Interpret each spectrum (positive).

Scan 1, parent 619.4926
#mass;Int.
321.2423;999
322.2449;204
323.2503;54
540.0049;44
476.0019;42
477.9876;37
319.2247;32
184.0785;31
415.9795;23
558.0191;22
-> The ion is C36H68NaO6+. (p = 0.90). Retention time: 468 s.

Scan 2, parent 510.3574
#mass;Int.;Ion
369.3387;999;C23H45O3+ (C2H8NO4P lost)
338.3426;250;C22H44NO+ (C3H9O6P lost)
370.3458;222;
98.9877;185;
507.3224;180;
325.1572;166;
477.1856;161;
293.2884;159;
398.3347;157;
104.1054;152;
-> Fragments are those of a lysophosphatidylethanolamine. Mass fits LPE 20:0, C25H52NO7P, as [M+H]+. Retention time: 482 s.

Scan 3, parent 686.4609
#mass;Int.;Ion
279.1241;999;C15H19O5+
445.1878;618;C24H29O8+
335.1888;220;
280.1309;180;
446.1890;163;
219.1785;149;
149.0644;120;
501.2489;117;C28H37O8+ (C12H27N lost)
447.1935;69;
505.3410;69;
-> The ion is C40H64NO8+. Likely class: Benzene and substituted derivatives. (p = 0.95). Retention time: 557 s.

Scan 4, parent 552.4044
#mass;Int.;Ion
264.2713;999;
411.3845;363;C26H51O3+ (C2H8NO4P lost)
265.2774;236;
380.3890;209;C25H50NO+ (C3H9O6P lost)
282.2814;207;C18H36NO+
185.0839;193;
95.0883;169;
251.1020;139;
252.2712;135;
550.6262;126;
-> [M+H]+ of LPE 23:0, C28H58NO7P (rule-based lipid annotation). Retention time: 558 s.

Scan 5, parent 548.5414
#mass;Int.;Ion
264.2699;999;C18H34N+
265.2756;508;
546.4541;212;
282.2838;194;
94.0742;168;
283.2799;166;
266.2825;148;C18H36N+
178.9282;144;
281.1809;140;
202.1192;137;
-> [M+H-H2O]+ of Cer 18:1;O2/18:0, C36H71NO3 (rule-based lipid annotation). Double-bond positions are not determined. Retention time: 664 s.

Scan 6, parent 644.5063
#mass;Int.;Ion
213.0766;999;C10H13O5+
264.2697;677;C18H34N+
211.0621;504;
535.3230;423;
195.0674;321;
229.0742;308;
294.1368;264;
253.0766;240;
193.0483;220;C10H9O4+
252.2704;202;C17H34N+
-> Head-group and chain ions give hexosylceramide: HexCer 18:1;O2/12:0, C36H69NO8, [M+H]+. Retention time: 666 s.

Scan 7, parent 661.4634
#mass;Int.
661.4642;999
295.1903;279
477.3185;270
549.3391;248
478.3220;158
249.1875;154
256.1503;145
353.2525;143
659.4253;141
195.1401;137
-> Not annotated. Retention time: 670 s.

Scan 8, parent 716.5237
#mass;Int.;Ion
575.5041;999;C37H67O4+ (C2H8NO4P lost)
577.5214;584;C37H69O4+ (C2H6NO4P lost)
576.5078;296;
578.5231;237;
184.0735;202;C5H15NO4P+
123.1174;183;C9H15+
313.2711;168;
660.6053;140;
98.1076;120;
193.1078;117;C8H17O5+
-> The ion is C39H75NO8P+. Likely class: Glycerophospholipids. (p = 0.98). Retention time: 788 s.

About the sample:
Study organism: Homo sapiens
Instrument: maXis
Preparation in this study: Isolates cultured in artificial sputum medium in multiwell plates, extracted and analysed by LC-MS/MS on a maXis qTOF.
Medium: artificial sputum medium
Material: culture
Data set: CF Strains ASM Media
Tags: Cystic Fibrosis, isolates, pathogen
